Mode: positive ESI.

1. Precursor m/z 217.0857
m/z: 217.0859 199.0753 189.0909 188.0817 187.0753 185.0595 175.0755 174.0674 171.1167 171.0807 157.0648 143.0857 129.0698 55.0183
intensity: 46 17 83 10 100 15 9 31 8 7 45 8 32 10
label: [C13H13O3+ (precursor)] [C13H11O2+ loss of H2O] [C12H13O2+ loss of CO] - [C12H11O2+ loss of CH2O] [C12H9O2+ loss of CH4O] [C11H11O2+ loss of C2H2O] [C11H10O2+•] - [C12H11O+ loss of CH2O2] [C11H9O+ loss of C2H4O2] [C11H11+ loss of C2H2O3] [C10H9+ loss of C3H4O3] [C3H3O+]
Result: Composition C13H13O3+; not identified further. Eluted at 3.1 min.

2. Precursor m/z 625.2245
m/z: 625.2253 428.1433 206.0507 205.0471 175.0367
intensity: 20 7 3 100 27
label: [C31H38NaO12+ (precursor)] - - [C9H10NaO4+] [C8H8NaO3+]
Result: C31H38NaO12+; most likely C31H38O12 as [M+Na]+. No structure assigned. Eluted at 3.2 min.

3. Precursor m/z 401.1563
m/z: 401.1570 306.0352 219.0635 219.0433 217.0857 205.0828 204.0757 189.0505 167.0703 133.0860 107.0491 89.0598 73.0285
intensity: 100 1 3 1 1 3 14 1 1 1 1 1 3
label: [C20H26NaO7+ (precursor)] - [C10H12NaO4+] - - [C10H14NaO3+] [C10H13NaO3+•] - [C9H11O3+] [C6H13O3+] [C7H7O+] [C4H9O2+] [C3H5O2+]
Result: C20H26NaO7+; most likely C20H26O7 as [M+Na]+. No structure assigned. Eluted at 3.1 min.
Chance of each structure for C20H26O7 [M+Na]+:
  4,7,9,9'-Tetrahydroxy-3,3'-dimethoxy-8-O-4'-neolignan, COc1cc(C(O)C(CO)Oc2ccc(CCCO)cc2OC)ccc1O, p=0.48
  none of these, p=0.52

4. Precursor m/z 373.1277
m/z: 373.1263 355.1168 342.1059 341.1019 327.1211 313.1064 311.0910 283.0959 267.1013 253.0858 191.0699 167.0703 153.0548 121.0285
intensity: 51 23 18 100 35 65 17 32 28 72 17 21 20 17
label: [C20H21O7+ (precursor)] [C20H19O6+ loss of H2O] - [C19H17O6+ loss of CH4O] - [C18H17O5+ loss of C2H4O2] [C18H15O5+ loss of C2H6O2] [C17H15O4+ loss of C3H6O3] [C17H15O3+] [C16H13O3+] [C11H11O3+] [C9H11O3+] [C8H9O3+] [C7H5O2+]
Result: Composition C20H21O7+; not identified further. Eluted at 3.0 min.

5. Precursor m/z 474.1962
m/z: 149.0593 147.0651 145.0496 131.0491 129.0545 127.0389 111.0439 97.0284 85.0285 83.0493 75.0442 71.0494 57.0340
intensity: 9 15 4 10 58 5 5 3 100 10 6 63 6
label: [C9H9O2+] [C6H11O4+] - [C9H7O+] [C6H9O3+] [C6H7O3+] [C6H7O2+] - [C4H5O2+] [C5H7O+] [C3H7O2+] [C4H7O+] [C3H5O+]
Result: C21H32NO11+; most likely C21H28O11 as [M+NH4]+. No structure assigned. Likely class: Cinnamic acids and derivatives. Eluted at 3.0 min.

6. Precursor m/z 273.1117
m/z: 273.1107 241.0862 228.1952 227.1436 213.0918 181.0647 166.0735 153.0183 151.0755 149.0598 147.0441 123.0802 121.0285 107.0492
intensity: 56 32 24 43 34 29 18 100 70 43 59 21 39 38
label: [C16H17O4+ (precursor)] [C15H13O3+ loss of CH4O] - - [C14H13O2+ loss of C2H4O2] [C13H9O+ loss of C3H8O3] - [C7H5O4+] [C9H11O2+] [C9H9O2+] [C9H7O2+] [C8H11O+] [C7H5O2+] [C7H7O+]
Result: C16H17O4+; most likely C16H16O4 as [M+H]+. No structure assigned. Eluted at 3.2 min.

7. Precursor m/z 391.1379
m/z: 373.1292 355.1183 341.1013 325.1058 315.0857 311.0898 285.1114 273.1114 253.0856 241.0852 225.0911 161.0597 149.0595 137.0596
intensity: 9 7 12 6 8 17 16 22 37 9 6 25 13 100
label: [C20H21O7+ loss of H2O] [C20H19O6+ loss of 2 H2O] [C19H17O6+ loss of CH6O2] - [C17H15O6+ loss of C3H8O2] - [C17H17O4+] [C16H17O4+] [C16H13O3+] [C15H13O3+] [C15H13O2+] [C10H9O2+] [C9H9O2+] [C8H9O2+]
Result: C20H23O8+; most likely C20H22O8 as [M+H]+. No structure assigned. Eluted at 3.0 min.
Chance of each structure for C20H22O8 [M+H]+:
  COc1cc(C2Oc3c(OC)cc(C(=O)C(O)CO)cc3C2CO)ccc1O, p=0.14
  none of these, p=0.86

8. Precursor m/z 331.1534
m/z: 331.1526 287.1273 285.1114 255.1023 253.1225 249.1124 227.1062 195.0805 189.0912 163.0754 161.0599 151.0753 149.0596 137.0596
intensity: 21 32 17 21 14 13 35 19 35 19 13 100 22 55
label: [C19H23O5+ (precursor)] [C17H19O4+ loss of C2H4O] [C17H17O4+ loss of C2H6O] [C16H15O3+ loss of C3H8O2] [C17H17O2+ loss of C2H6O3] [C14H17O4+ loss of C5H6O] [C15H15O2+] [C14H11O+] [C12H13O2+] [C10H11O2+] [C10H9O2+] [C9H11O2+] [C9H9O2+] [C8H9O2+]
Result: Composition C19H23O5+; not identified further. Eluted at 3.0 min.

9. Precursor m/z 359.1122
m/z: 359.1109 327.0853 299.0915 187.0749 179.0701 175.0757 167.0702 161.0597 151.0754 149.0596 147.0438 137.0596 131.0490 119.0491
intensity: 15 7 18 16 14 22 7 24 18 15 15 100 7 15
label: [C19H19O7+ (precursor)] [C18H15O6+ loss of CH4O] [C17H15O5+ loss of C2H4O2] [C12H11O2+] [C10H11O3+] [C11H11O2+] [C9H11O3+] [C10H9O2+] [C9H11O2+] [C9H9O2+] [C9H7O2+] [C8H9O2+] [C9H7O+] [C8H7O+]
Result: Best ion formula, uncertain: C19H19O7+. Eluted at 3.1 min.

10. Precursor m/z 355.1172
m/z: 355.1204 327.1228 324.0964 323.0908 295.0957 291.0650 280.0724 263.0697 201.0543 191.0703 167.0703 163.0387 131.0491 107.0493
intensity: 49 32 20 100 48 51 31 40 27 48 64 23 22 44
label: [C20H19O6+ (precursor)] [C19H19O5+ loss of CO] - [C19H15O5+ loss of CH4O] [C18H15O4+ loss of C2H4O2] [C18H11O4+ loss of C2H8O2] [C17H12O4+•] [C17H11O3+ loss of C3H8O3] [C12H9O3+] [C11H11O3+] [C9H11O3+] [C9H7O3+] [C9H7O+] [C7H7O+]
Result: Composition C20H19O6+; not identified further. Co-elutes with scan 4, which gives this ion as a fragment: possibly formed in the source. Eluted at 3.0 min.

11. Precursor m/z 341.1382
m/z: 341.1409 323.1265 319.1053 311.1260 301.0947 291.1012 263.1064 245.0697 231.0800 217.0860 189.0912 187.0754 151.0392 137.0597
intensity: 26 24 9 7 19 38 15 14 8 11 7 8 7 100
label: [C20H21O5+ (precursor)] - - - - [C19H15O3+ loss of CH6O2] [C18H15O2+ loss of C2H6O3] - [C17H11O+] [C13H13O3+] [C12H13O2+] [C12H11O2+] [C8H7O3+] [C8H9O2+]
Result: Composition C20H21O5+; not identified further. Eluted at 3.1 min.

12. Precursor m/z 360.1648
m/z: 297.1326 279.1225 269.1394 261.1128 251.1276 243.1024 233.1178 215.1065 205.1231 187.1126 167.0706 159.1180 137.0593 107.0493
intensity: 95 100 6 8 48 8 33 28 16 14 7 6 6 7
label: [C15H21O6+ loss of CH5NO2] [C15H19O5+ loss of CH7NO3] - [C15H17O4+ loss of CH9NO4] [C14H19O4+] [C15H15O3+] [C14H17O3+] [C14H15O2+] [C13H17O2+] [C13H15O+] [C9H11O3+] - [C8H9O2+] [C7H7O+]
Result: C16H26NO8+; most likely C16H22O8 as [M+NH4]+. No structure assigned. Likely class: Carboxylic acids and derivatives. Eluted at 3.0 min.
Chance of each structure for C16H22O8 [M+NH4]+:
  O=C(O)C1CCC(C(=O)O)(C2(C(=O)O)CCC(C(=O)O)CC2)CC1, p=0.13
  O=C(O)C1CCCCC1(C(=O)O)C1(C(=O)O)CCCCC1C(=O)O, p=0.09
  O=COC1CCCC(C2CCC(C(=O)O)C(C(=O)O)C2)C1C(=O)O, p=0.09
  O=C(O)C1CCCC(C(=O)O)(C2(C(=O)O)CCCCC2C(=O)O)C1, p=0.07
  O=C(O)C1CCC(C(=O)O)(C2(C(=O)O)CCCC(C(=O)O)C2)CC1, p=0.04
  none of these, p=0.58

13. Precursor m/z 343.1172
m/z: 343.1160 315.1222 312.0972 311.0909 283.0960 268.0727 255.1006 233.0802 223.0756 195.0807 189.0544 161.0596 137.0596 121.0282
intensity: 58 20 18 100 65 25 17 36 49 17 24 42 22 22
label: [C19H19O6+ (precursor)] [C18H19O5+ loss of CO] - [C18H15O5+ loss of CH4O] [C17H15O4+ loss of C2H4O2] [C16H12O4+•] [C16H15O3+ loss of C3H4O3] [C13H13O4+] [C15H11O2+] [C14H11O+] [C11H9O3+] [C10H9O2+] [C8H9O2+] [C7H5O2+]
Result: Composition C19H19O6+; not identified further. Eluted at 3.0 min.

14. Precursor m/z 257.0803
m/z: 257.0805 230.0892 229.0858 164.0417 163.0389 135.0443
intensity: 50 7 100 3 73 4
label: [C15H13O4+ (precursor)] - [C14H13O3+ loss of CO] - [C9H7O3+ loss of C6H6O] [C8H7O2+]
Result: Composition C15H13O4+; not identified further. Eluted at 2.9 min.

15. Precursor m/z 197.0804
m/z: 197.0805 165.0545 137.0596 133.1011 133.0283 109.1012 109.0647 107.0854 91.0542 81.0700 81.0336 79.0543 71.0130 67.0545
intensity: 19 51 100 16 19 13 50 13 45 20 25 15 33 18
label: [C10H13O4+ (precursor)] [C9H9O3+ loss of CH4O] [C8H9O2+ loss of C2H4O2] - [C8H5O2+ loss of C2H8O2] [C8H13+ loss of C2O4] [C7H9O+ loss of C3H4O3] [C8H11+ loss of C2H2O4] [C7H7+] [C6H9+] [C5H5O+] [C6H7+] [C3H3O2+] [C5H7+]
Result: Composition C10H13O4+; not identified further. Eluted at 3.1 min.

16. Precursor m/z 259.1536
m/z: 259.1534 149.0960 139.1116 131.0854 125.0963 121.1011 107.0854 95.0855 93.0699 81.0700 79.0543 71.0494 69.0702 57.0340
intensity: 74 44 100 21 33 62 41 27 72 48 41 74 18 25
label: [C13H23O5+ (precursor)] [C10H13O+] [C9H15O+] [C10H11+] [C8H13O+] [C9H13+] [C8H11+] [C7H11+] [C7H9+] [C6H9+] [C6H7+] [C4H7O+] [C5H9+] [C3H5O+]
Result: Best ion formula, uncertain: C13H23O5+. Eluted at 2.9 min.

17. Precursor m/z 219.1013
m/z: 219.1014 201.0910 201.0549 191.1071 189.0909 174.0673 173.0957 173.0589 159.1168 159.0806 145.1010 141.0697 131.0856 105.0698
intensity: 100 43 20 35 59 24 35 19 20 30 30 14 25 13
label: [C13H15O3+ (precursor)] [C13H13O2+ loss of H2O] - [C12H15O2+ loss of CO] [C12H13O2+ loss of CH2O] [C11H10O2+•] [C12H13O+ loss of CH2O2] [C11H9O2+ loss of C2H6O] - [C11H11O+ loss of C2H4O2] [C11H13+ loss of C2H2O3] [C11H9+ loss of C2H6O3] [C10H11+ loss of C3H4O3] [C8H9+]
Result: Composition C13H15O3+; not identified further. May be an in-source fragment. Eluted at 3.1 min.

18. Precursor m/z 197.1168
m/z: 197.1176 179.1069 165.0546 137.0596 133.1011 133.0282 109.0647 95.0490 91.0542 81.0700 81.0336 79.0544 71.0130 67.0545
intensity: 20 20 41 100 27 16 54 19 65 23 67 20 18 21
label: [C11H17O3+ (precursor)] [C11H15O2+ loss of H2O] - [C8H9O2+ loss of C3H8O] [C10H13+ loss of CH2O2 + H2O] - [C7H9O+ loss of C4H8O2] [C6H7O+] [C7H7+] [C6H9+] [C5H5O+] [C6H7+] [C3H3O2+] [C5H7+]
Result: Composition C11H17O3+; not identified further. Eluted at 3.1 min.

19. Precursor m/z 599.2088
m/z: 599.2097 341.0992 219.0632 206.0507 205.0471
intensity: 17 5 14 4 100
label: [C29H36NaO12+ (precursor)] [C17H18NaO6+] [C10H12NaO4+] - [C9H10NaO4+]
Result: C29H36NaO12+; most likely C29H36O12 as [M+Na]+. No structure assigned. Eluted at 3.0 min.

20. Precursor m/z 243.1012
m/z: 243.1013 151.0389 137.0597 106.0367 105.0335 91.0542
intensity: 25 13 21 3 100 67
label: [C15H15O3+ (precursor)] [C8H7O3+ loss of C7H8] [C8H9O2+] - [C7H5O+] [C7H7+]
Result: Composition C15H15O3+; not identified further. Eluted at 3.1 min.

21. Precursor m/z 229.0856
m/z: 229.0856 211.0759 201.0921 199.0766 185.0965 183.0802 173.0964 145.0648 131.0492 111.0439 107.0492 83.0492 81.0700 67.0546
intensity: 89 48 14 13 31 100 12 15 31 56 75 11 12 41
label: [C14H13O3+ (precursor)] [C14H11O2+ loss of H2O] - - [C13H13O+ loss of CO2] [C13H11O+ loss of CH2O2] [C12H13O+ loss of C2O2] [C10H9O+ loss of C4H4O2] [C9H7O+ loss of C5H6O2] [C6H7O2+] [C7H7O+] [C5H7O+] [C6H9+] [C5H7+]
Result: C14H13O3+; most likely C14H12O3 as [M+H]+. No structure assigned. Eluted at 2.8 min.

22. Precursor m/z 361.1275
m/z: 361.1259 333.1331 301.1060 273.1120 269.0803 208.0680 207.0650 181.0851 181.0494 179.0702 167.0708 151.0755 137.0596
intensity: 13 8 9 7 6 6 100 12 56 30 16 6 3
label: [C19H21O7+ (precursor)] [C18H21O6+ loss of CO] [C17H17O5+ loss of C2H4O2] [C16H17O4+ loss of C3H4O3] [C16H13O4+ loss of C3H8O3] - [C11H11O4+] [C10H13O3+] [C9H9O4+] [C10H11O3+] [C9H11O3+] [C9H11O2+] -
Result: Composition C19H21O7+; not identified further. Eluted at 3.0 min.

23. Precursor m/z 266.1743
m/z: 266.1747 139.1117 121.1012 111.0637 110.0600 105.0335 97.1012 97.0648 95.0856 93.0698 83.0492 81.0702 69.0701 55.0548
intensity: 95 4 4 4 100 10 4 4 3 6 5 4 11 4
label: [C15H24NO3+ (precursor)] [C9H15O+] [C9H13+] - [C6H8NO+] - - [C6H9O+] [C7H11+] [C7H9+] [C5H7O+] [C6H9+] [C5H9+] [C4H7+]
Result: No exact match. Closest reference: a known compound, O=C(CCCCCCCCCO)Nc1ccc(O)cc1 ([M+H]+ 280.1907), shifted by -14.0157 (-CH2). That gives C15H23NO3 ([M+H]+). Suggests one CH2 fewer (demethylated form or lower homolog). Treat the relationship as a lead only. Eluted at 3.2 min.

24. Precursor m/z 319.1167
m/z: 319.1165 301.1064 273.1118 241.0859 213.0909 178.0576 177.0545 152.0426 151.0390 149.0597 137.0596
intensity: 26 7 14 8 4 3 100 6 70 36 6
label: [C17H19O6+ (precursor)] [C17H17O5+ loss of H2O] [C16H17O4+ loss of CH2O2] [C15H13O3+ loss of C2H6O3] - - [C10H9O3+] - [C8H7O3+] [C9H9O2+] [C8H9O2+]
Result: C17H19O6+; most likely C17H18O6 as [M+H]+. No structure assigned. Eluted at 3.0 min.
Chance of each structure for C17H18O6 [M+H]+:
  COc1cc(C(=O)C(CO)c2ccc(O)c(OC)c2)ccc1O, p=0.36
  Erone, COc1cc(C(=O)C(CO)Oc2ccccc2OC)ccc1O, p=0.18
  COc1ccc(C(=O)C(O)Cc2ccc(O)c(OC)c2)c(O)c1, p=0.07
  COc1ccc(O)c(C(=O)C(CO)c2ccc(OC)c(O)c2)c1, p=0.04
  none of these, p=0.35

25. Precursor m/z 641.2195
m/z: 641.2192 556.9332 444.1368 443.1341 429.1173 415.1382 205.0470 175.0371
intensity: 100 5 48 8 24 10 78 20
label: [C31H38NaO13+ (precursor)] - - [C23H23O9+] [C22H21O9+] [C22H23O8+] [C9H10NaO4+] [C8H8NaO3+]
Result: C31H38NaO13+; most likely C31H38O13 as [M+Na]+. No structure assigned. Eluted at 3.0 min.

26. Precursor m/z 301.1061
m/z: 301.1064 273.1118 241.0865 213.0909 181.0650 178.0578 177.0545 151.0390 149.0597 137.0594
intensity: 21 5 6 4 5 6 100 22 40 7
label: [C17H17O5+ (precursor)] - [C15H13O3+ loss of C2H4O2] [C14H13O2+ loss of C3H4O3] - - [C10H9O3+] [C8H7O3+] [C9H9O2+] [C8H9O2+]
Result: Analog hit: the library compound | COc1ccc2c(c1)C(=O)CC(c1ccccc1)O2 | [M+H]+ | delta +46.0055 | +CH2O2. Ion C17H17O5+, neutral C17H16O5. The scaffold is a hypothesis. Eluted at 3.0 min.

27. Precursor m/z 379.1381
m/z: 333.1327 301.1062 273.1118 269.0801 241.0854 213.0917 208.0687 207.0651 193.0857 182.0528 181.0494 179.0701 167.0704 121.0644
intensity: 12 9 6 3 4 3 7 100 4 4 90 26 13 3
label: [C18H21O6+ loss of CH2O2] [C17H17O5+ loss of C2H6O3] [C16H17O4+] - [C15H13O3+] - - [C11H11O4+] - - [C9H9O4+] [C10H11O3+] [C9H11O3+] -
Result: C19H23O8+; most likely C19H22O8 as [M+H]+. No structure assigned. Eluted at 3.0 min.
Chance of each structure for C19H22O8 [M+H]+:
  COc1cc(C(=O)C(CO)c2cc(OC)c(O)c(OC)c2)cc(OC)c1O, p=0.19
  COc1cc(C(=O)C(CO)Oc2c(OC)cccc2OC)cc(OC)c1O, p=0.07
  none of these, p=0.74

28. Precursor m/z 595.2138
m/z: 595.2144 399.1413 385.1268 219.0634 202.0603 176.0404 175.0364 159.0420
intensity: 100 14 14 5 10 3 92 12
label: [C30H36NaO11+ (precursor)] [C20H24NaO7+] - [C10H12NaO4+] [C10H11NaO3+•] - [C8H8NaO3+] [C8H8NaO2+]
Result: C30H36NaO11+; most likely C30H36O11 as [M+Na]+. No structure assigned. Eluted at 3.1 min.
Chance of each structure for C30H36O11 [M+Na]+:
  COc1cc(C(O)C(CO)Oc2ccc(C(O)C(CO)Oc3ccc(C=CCO)cc3OC)cc2OC)ccc1O (in silico), p=0.13
  COc1cc(C(O)C(CO)Oc2c(OC)cc(C3Oc4c(O)cc(CCCO)cc4C3CO)cc2OC)ccc1O (in silico), p=0.06
  COc1cc(C(O)C(CO)Oc2ccc(C3OC(c4ccc(O)c(OC)c4)C(CO)C3CO)cc2OC)ccc1O, p=0.03
  COc1ccc(C(O)C(CO)Oc2c(OC)cc(C3Oc4c(O)cc(CCCO)cc4C3CO)cc2OC)cc1O, p=0.03
  none of these, p=0.75

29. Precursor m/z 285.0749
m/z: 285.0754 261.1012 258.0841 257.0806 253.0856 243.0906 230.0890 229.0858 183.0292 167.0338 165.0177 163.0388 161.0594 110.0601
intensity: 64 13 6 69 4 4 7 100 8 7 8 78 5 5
label: [C16H13O5+ (precursor)] - - [C15H13O4+ loss of CO] - - - [C14H13O3+ loss of C2O2] - [C8H7O4+] - [C9H7O3+] - -
Result: Formula C16H12O5, ion [M+H]+. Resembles Prunetin (COc1cc(O)c2c(=O)c(-c3ccc(O)cc3)coc2c1) but not peak for peak; possibly an isomer. (Phenylpropanoids and polyketides / Isoflavonoids). Eluted at 2.9 min.

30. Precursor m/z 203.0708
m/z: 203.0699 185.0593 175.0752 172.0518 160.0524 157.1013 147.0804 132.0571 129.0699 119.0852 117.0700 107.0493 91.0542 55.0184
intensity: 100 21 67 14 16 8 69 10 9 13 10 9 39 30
label: [C12H11O3+ (precursor)] [C12H9O2+ loss of H2O] [C11H11O2+ loss of CO] [C11H8O2+•] [C10H8O2+•] - [C10H11O+ loss of C2O2] [C9H8O+•] [C10H9+ loss of C2H2O3] [C9H11+ loss of C3O3] [C9H9+ loss of C3H2O3] [C7H7O+ loss of C5H4O2] [C7H7+] [C3H3O+]
Result: Composition C12H11O3+; not identified further. Eluted at 2.9 min.

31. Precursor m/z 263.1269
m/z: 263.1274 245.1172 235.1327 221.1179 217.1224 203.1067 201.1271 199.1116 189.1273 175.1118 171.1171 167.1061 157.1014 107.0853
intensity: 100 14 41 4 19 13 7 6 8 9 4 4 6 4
label: [C15H19O4+ (precursor)] [C15H17O3+ loss of H2O] [C14H19O3+ loss of CO] [C13H17O3+ loss of C2H2O] [C14H17O2+ loss of CH2O2] [C13H15O2+ loss of C2H4O2] [C14H17O+ loss of CH2O3] [C14H15O+ loss of CH2O2 + H2O] [C13H17O+ loss of C2H2O3] [C12H15O+ loss of C3H4O3] [C13H15+ loss of C2H4O4] - [C12H13+] [C8H11+]
Result: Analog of Terrecyclic Acid (C=C1C(=O)CC2C3CCC(C(=O)O)C12CC3(C)C); mass difference +13.9793, +O -H2. So [M+H]+ of C15H18O4. The scaffold is a hypothesis. Eluted at 3.1 min.

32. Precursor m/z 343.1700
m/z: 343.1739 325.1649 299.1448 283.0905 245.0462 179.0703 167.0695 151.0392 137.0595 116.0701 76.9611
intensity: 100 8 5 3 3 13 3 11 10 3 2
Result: Unassigned. Eluted at 2.8 min.

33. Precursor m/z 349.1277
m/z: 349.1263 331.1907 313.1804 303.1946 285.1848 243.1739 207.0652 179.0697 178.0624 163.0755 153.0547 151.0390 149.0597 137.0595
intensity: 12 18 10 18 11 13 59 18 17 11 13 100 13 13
label: [C18H21O7+ (precursor)] - - - - - [C11H11O4+] [C10H11O3+] [C10H10O3+•] [C10H11O2+] [C8H9O3+] [C8H7O3+] [C9H9O2+] [C8H9O2+]
Result: C18H21O7+; most likely C18H20O7 as [M+H]+. No structure assigned. Eluted at 3.0 min.
Chance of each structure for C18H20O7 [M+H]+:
  COc1cc(C(=O)C(CO)c2cc(OC)c(O)c(OC)c2)ccc1O, p=0.15
  COc1cc(C(=O)C(CO)Oc2c(OC)cccc2OC)ccc1O (in silico), p=0.07
  none of these, p=0.78

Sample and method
MS platform: Q Exactive
Preparation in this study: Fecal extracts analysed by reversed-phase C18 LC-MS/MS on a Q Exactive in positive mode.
Run type: medium control
Study: ONR Primary - Rat - fecal
